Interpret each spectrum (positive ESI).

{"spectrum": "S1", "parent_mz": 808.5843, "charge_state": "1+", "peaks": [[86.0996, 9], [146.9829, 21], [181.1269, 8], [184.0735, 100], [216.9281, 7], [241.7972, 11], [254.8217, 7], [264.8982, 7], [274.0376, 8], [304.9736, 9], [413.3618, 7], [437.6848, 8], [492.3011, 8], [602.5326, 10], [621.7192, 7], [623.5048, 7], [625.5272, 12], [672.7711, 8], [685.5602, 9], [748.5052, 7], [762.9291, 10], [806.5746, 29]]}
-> The ion is C44H84NNaO8P+. Another ion of the same compound would help confirm this. Estimated probability 0.93. It comes off at 7.4 min.
Peaks:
- 413.3618: C25H49O4+

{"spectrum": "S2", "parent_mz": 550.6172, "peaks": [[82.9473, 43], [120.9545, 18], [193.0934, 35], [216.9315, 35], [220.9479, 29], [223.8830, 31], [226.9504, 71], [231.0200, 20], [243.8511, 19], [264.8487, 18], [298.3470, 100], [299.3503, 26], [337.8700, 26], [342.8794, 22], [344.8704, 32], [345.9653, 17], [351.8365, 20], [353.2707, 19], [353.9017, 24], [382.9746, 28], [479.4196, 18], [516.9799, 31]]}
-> No annotation. It comes off at 7.4 min.

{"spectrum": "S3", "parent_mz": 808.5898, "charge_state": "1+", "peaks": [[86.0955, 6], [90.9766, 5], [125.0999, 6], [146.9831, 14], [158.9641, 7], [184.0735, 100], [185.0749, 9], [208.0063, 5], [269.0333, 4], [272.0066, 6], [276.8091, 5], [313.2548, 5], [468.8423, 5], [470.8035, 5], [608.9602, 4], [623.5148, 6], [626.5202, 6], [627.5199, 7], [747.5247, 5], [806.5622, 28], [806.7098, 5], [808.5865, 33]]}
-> The ion is C44H84NNaO8P+. Likely class: Glycerophospholipids. Another ion of the same compound would help confirm this. Estimated probability 0.91. It comes off at 7.4 min.
Peaks:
- 808.5865: C44H84NNaO8P+ (precursor)
- 747.5247: C42H77NaO7P+ loss of C2H7NO
- 86.0955: C5H12N+

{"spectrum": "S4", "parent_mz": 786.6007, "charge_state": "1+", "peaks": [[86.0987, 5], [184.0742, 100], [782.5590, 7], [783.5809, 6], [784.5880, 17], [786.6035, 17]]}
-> Fragments are those of a phosphatidylcholine. Mass fits PC 36:2, C44H84NO8P, as [M+H]+. Sum composition; the individual chains are not resolved. It comes off at 7.4 min.

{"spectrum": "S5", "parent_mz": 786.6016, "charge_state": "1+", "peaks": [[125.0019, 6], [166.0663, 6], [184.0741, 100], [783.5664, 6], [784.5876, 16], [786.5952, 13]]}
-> Level 3: PC 36:2 | C44H84NO8P | [M+H]+. It comes off at 7.4 min.
Peaks:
- 786.5952: C44H85NO8P+ (precursor)
- 184.0741: C5H15NO4P+
- 166.0663: C12H8N+
- 125.0019: C2H6O4P+

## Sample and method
Species: Homo sapiens
Instrument: maXis
Preparation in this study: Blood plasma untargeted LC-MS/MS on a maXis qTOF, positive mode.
Sample metadata: time: 120 min after dosing; clinical group: before antibiotics; treatment: probe drugs (omeprazole, dextromethorphan, caffeine, midazolam); material: blood plasma; method: LC-MS/MS positive mode maXis
Study: INN - Drug Metabolism Blood
Keywords: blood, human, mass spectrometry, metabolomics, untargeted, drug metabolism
